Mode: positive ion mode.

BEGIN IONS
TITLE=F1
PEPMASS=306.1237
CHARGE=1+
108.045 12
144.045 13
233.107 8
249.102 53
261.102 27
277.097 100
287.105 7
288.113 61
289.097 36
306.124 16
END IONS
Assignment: Ion C18H16N3O2+, likely [M+H]+ of C18H15N3O2; structure open. CE 27.5.
Assigned peaks: 306.124 precursor | 289.097 C18H13N2O2+ (loss of NH3) | 288.113 C18H14N3O+ (loss of H2O) | 277.097 C17H13N2O2+ (loss of CH3N) | 261.102 C17H13N2O+ (loss of CH3NO) | 249.102 C16H13N2O+ (loss of C2H3NO) | 233.107 C16H13N2+ (loss of C2H3NO2) | 144.045 C9H6NO+ | 108.045 C6H6NO+

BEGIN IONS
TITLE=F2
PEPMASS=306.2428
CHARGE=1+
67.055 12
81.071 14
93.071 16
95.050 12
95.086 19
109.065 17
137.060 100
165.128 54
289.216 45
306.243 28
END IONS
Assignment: Ion formula probably C19H32NO2+. CE 27.5.
Assigned peaks: 306.243 precursor | 289.216 C19H29O2+ (loss of NH3) | 165.128 C11H17O+ | 137.060 C8H9O2+ | 109.065 C7H9O+ | 95.086 C7H11+ | 95.050 C6H7O+ | 93.071 C7H9+ | 81.071 C6H9+ | 67.055 C5H7+

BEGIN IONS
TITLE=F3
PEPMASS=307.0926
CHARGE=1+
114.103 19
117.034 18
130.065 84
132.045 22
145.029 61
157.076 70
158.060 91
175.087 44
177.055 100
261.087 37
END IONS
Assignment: Ion C14H15N2O6+, likely [M+H]+ of C14H14N2O6; structure open. CE 27.5.
Assigned peaks: 261.087 C13H13N2O4+ (loss of CH2O2) | 177.055 C10H9O3+ | 175.087 C10H11N2O+ | 158.060 C10H8NO+ | 157.076 C10H9N2+ | 145.029 C9H5O2+ | 132.045 C8H6NO+ | 130.065 C9H8N+ | 117.034 C8H5O+

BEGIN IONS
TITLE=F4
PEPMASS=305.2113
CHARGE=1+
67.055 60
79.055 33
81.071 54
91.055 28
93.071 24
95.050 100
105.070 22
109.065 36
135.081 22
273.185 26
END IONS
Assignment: The ion is C19H29O3+. CE 27.5.
Assigned peaks: 273.185 C18H25O2+ (loss of CH4O) | 135.081 C9H11O+ | 109.065 C7H9O+ | 105.070 C8H9+ | 95.050 C6H7O+ | 93.071 C7H9+ | 91.055 C7H7+ | 81.071 C6H9+ | 79.055 C6H7+ | 67.055 C5H7+

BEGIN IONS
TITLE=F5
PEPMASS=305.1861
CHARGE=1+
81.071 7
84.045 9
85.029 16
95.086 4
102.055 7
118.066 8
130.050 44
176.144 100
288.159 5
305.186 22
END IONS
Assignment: Ion C17H25N2O3+, likely [M+H]+ of C17H24N2O3; structure open. CE 27.5.
Ranked candidates for C17H24N2O3 [M+H]+: NC(CCC(=O)Nc1ccc(C2CCCCC2)cc1)C(=O)O (in silico), p=0.13 | none of these, p=0.87
Assigned peaks: 305.186 precursor | 288.159 C17H22NO3+ (loss of NH3) | 176.144 C12H18N+ | 130.050 C5H8NO3+ | 118.066 C8H8N+ | 102.055 C4H8NO2+ | 95.086 C7H11+ | 85.029 C4H5O2+ | 84.045 C4H6NO+ | 81.071 C6H9+

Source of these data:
Organism listed for the study: Phyllostachys edulis
MS platform: Q Exactive
Dataset: Reference metabolome of Phyllostachys edulis, several tissues, redundant spectra removed
